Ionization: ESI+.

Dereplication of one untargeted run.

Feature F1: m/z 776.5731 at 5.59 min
55.0547 [190]
57.0703 [4008] <C4H9+>
58.0736 [172]
69.0701 [524] <C5H9+>
71.0857 [3593] <C5H11+>
72.0891 [198]
73.0650 [901] <C4H9O+>
83.0854 [297]
85.1012 [2389] <C6H13+>
87.0440 [1317] <C4H7O2+>
89.0597 [9999] <C4H9O2+>
90.0631 [394]
97.1011 [488] <C7H13+>
99.1168 [184]
111.1169 [568] <C8H15+>
117.0911 [688] <C6H13O2+>
131.0705 [209]
133.0861 [4628] <C6H13O3+>
134.0894 [288]
177.1123 [828] <C8H17O4+>
198.0174 [193]
524.2396 [228]
Best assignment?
Ion C38H82NO14+, likely [M+NH4]+ of C38H78O14; structure open. Likely class: Organooxygen compounds. (p = 0.93).
Candidates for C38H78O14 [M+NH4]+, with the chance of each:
CCCCCCCCCCCCOCCOCCOCCOCCOCCOCCOCCOCCOCCOCCOCCOCCOCCO (0.47)
not listed (0.53)

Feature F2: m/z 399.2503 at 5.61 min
55.0547 [3244] <C4H7+>
57.0703 [8476] <C4H9+>
58.0738 [597]
59.0496 [976] <C3H7O+>
64.9778 [369]
71.0858 [357]
83.0856 [3022] <C6H11+>
89.0599 [269]
98.9843 [1245] <H4O4P+>
101.0961 [2700] <C6H13O+>
102.0996 [296]
111.0443 [434] <C6H7O2+>
125.0000 [539] <C2H6O4P+>
128.9539 [710]
129.0550 [231]
143.0105 [1532] <C2H8O5P+>
175.1561 [227]
199.0733 [9999] <C6H16O5P+>
200.0770 [536]
225.0887 [406] <C8H18O5P+>
243.0998 [352]
262.9228 [387]
271.1537 [355]
299.1615 [3298] <C12H28O6P+>
300.1652 [788]
331.1777 [237]
343.2231 [386]
357.1475 [446]
Annotation?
The ion is C18H40O7P+. Likely class: Organic phosphoric acids and derivatives. (p = 1.00)

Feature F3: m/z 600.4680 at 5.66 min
55.0546 [177] <C4H7+>
57.0703 [4145] <C4H9+>
69.0702 [419] <C5H9+>
71.0858 [3440] <C5H11+>
72.0891 [174]
73.0650 [460] <C4H9O+>
83.0855 [247] <C6H11+>
85.1012 [2446] <C6H13+>
86.1045 [140]
87.0441 [804] <C4H7O2+>
89.0597 [9999] <C4H9O2+>
90.0630 [315]
97.1012 [431] <C7H13+>
99.1168 [375] <C7H15+>
102.0676 [136]
111.1169 [416] <C8H15+>
113.1326 [171] <C8H17+>
117.0911 [706] <C6H13O2+>
131.0705 [158] <C6H11O3+>
133.0861 [4858] <C6H13O3+>
134.0895 [274]
175.0962 [119] <C8H15O4+>
177.1123 [1111] <C8H17O4+>
221.1385 [304] <C10H21O5+>
257.2478 [126] <C16H33O2+>
301.2738 [201] <C18H37O3+>
415.2538 [158]
583.4402 [112]
What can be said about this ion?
[M+NH4]+ of Polidocanol (C30H62O10); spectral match. O(CCOCCCCCCCCCCCC)CCOCCOCCOCCOCCOCCOCCOCCO Chain, branch and double-bond positions are not determined. Compound class: Organooxygen compounds.

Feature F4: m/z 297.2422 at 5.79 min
55.0547 [939] <C4H7+>
57.0703 [3283] <C4H9+>
67.0546 [6464] <C5H7+>
69.0702 [2012] <C5H9+>
71.0858 [1074] <C5H11+>
79.0544 [1141] <C6H7+>
81.0700 [8359] <C6H9+>
83.0857 [2110] <C6H11+>
90.9766 [1089]
93.0699 [1708] <C7H9+>
95.0855 [9999] <C7H11+>
97.1012 [1058] <C7H13+>
107.0855 [1016] <C8H11+>
109.1013 [7670] <C8H13+>
119.0857 [1664] <C9H11+>
121.1013 [2018] <C9H13+>
123.1170 [3427] <C9H15+>
125.0964 [1260] <C8H13O+>
127.1119 [1186] <C8H15O+>
135.1170 [2198] <C10H15+>
137.1328 [1171] <C10H17+>
155.1430 [1200] <C10H19O+>
169.1223 [8842] <C10H17O2+>
170.1259 [1113]
261.2208 [1185] <C18H29O+ (2 H2O lost)>
279.2315 [4543] <C18H31O2+ (H2O lost)>
280.2354 [991]
297.2401 [1398] <C18H33O3+ precursor>
What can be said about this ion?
The ion is C18H33O3+. (p = 1.00)

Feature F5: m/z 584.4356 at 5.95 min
57.0703 [5170] <C4H9+>
59.0497 [1412] <C3H7O+>
69.0702 [746] <C5H9+>
71.0859 [4362] <C5H11+>
71.0876 [707]
85.1013 [3479] <C6H13+>
87.0443 [1991] <C4H7O2+>
89.0597 [4526] <C4H9O2+>
91.8878 [1236]
91.8902 [649]
96.9592 [701]
103.0390 [9999] <C4H7O3+>
103.0756 [1102] <C5H11O2+>
133.0864 [2739] <C6H13O3+>
147.0654 [1178] <C6H11O4+>
228.0344 [711] <C5H10NO9+>
247.2507 [691]
254.7455 [649]
304.7826 [709]
328.2787 [754]
367.0978 [759]
371.1638 [1019]
407.3364 [919] <C22H47O6+>
450.2733 [802]
457.0449 [735]
461.3974 [770]
473.1540 [767]
497.6905 [893]
Which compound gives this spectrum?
Ion C29H62NO10+, likely [M+NH4]+ of C29H58O10; structure open. (p = 0.95).
Candidates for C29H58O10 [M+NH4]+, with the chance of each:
CCCCCCCCCCCCCOCCOCCOCCOCCOCCOCCOCCOCC(=O)O (0.41)
CCCCCCCCCCCCOCCOCCOCCOCCOCCOCCOCCOCC(=O)OC (0.05)
CCCCCCCCCOCCOCCOCCOCCOCCOCCOCCOCC(=O)OC(C)(C)C (in silico) (0.04)
not listed (0.50)
